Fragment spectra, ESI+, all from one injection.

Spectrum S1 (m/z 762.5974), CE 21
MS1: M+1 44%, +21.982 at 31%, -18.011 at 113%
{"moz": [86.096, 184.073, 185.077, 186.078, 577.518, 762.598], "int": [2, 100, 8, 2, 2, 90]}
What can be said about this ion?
Ion C42H85NO8P+, likely [M+H]+ of C42H84NO8P; structure open. Class: Glycerophospholipids. Observed at 7.9 min.
Fragment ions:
- 184.073 C5H15NO4P+
- 762.598 C42H85NO8P+ precursor

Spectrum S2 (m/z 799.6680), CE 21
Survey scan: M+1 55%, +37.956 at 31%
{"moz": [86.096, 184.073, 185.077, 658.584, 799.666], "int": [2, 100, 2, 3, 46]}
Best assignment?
[M+H]+ of SM 41:2;O2, C46H91N2O6P. Observed at 8.1 min.
Fragment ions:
- 184.073 C5H15NO4P+
- 799.666 C46H92N2O6P+ precursor

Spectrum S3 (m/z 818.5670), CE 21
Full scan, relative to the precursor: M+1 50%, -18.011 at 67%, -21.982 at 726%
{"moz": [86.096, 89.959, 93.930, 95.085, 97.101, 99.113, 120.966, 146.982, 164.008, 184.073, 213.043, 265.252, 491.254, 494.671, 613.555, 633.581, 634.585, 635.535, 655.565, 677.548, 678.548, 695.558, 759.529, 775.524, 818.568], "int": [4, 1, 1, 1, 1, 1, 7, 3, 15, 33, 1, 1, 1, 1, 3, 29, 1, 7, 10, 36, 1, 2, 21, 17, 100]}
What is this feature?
Ion formula C45H82NNaO8P+; adduct and structure open. Another ion of the same compound would help confirm this. Observed at 8.0 min.
Fragment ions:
- 86.096 C5H12N+
- 146.982 C2H5NaO4P+
- 164.008 C2H8NNaO4P+
- 613.555 C41H73O3+
- 677.548 C43H74NaO4+
- 759.529 C43H77NaO7P+ loss of C2H5NO
- 775.524 C43H77NaO8P+ loss of C2H5N
- 818.568 C45H82NNaO8P+ precursor

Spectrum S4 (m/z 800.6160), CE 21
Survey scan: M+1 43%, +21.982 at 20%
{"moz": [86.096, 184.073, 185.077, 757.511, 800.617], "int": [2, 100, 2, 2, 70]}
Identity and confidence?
Ion C45H87NO8P+, likely [M+H]+ of C45H86NO8P; structure open. Class: Glycerophospholipids. Observed at 8.0 min.
Fragment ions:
- 184.073 C5H15NO4P+
- 800.617 C45H87NO8P+ precursor

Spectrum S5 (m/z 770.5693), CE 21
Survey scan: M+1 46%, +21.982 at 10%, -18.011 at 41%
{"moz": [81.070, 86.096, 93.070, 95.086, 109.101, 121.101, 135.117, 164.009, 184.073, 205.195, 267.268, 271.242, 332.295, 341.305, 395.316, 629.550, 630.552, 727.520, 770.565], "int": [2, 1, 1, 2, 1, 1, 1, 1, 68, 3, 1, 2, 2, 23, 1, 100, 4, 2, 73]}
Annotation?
Ion formula C43H81NO8P+; adduct and structure open. Observed at 7.9 min.
Fragment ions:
- 184.073 C5H15NO4P+
- 341.305 C21H41O3+
- 629.550 C41H73O4+
- 770.565 C43H81NO8P+ precursor

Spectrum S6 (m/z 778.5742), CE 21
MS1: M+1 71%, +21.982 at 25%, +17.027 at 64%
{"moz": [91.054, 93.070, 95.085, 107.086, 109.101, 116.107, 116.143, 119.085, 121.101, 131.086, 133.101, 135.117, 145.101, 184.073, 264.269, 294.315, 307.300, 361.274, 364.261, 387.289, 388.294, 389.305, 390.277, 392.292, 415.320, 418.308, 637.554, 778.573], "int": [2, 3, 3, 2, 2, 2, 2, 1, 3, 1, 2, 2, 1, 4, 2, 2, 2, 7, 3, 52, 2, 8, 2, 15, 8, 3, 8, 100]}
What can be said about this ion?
Ion formula C45H81NO7P+; adduct and structure open. Class: Glycerophospholipids. Observed at 8.0 min.
Fragment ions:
- 91.054 C7H7+
- 93.070 C7H9+
- 95.085 C7H11+
- 116.143 C7H18N+
- 121.101 C9H13+
- 184.073 C5H15NO4P+
- 294.315 C20H40N+
- 361.274 C23H37O3+
- 364.261 C18H39NO4P+
- 387.289 C25H39O3+
- 389.305 C25H41O3+
- 392.292 C20H43NO4P+
- 415.320 C27H43O3+
- 418.308 C22H45NO4P+
- 637.554 C43H73O3+
- 778.573 C45H81NO7P+ precursor

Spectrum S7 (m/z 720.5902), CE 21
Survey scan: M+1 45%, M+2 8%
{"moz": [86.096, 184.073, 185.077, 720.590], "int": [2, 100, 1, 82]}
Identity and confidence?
[M+H]+ of PC O-32:0, C40H82NO7P. Observed at 8.0 min.
Fragment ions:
- 184.073 C5H15NO4P+
- 720.590 C40H83NO7P+ precursor

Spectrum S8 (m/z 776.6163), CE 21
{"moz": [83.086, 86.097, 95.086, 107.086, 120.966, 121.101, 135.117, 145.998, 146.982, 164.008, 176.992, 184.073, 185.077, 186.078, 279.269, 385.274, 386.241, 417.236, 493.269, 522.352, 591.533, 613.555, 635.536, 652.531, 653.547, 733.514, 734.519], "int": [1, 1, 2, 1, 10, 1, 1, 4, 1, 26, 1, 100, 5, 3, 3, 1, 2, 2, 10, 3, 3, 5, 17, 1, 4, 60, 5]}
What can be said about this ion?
[M+H]+ of PC 35:0, C43H86NO8P. Observed at 8.1 min.
Fragment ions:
- 184.073 C5H15NO4P+
- 613.555 C41H73O3+
- 635.536 C36H76O6P+

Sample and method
Source: Homo sapiens; human cytomegalovirus
Mass spectrometer: Thermo Orbitrap Exploris 240
Sample: time: 72 hours post infection; method: positive mode, reversed phase C18; strain: primary human foreskin fibroblasts (HFF); dose: 100 ug/mL; treatment: HCMV infection with phosphonoacetic acid; material: cultured primary fibroblast cells
Study: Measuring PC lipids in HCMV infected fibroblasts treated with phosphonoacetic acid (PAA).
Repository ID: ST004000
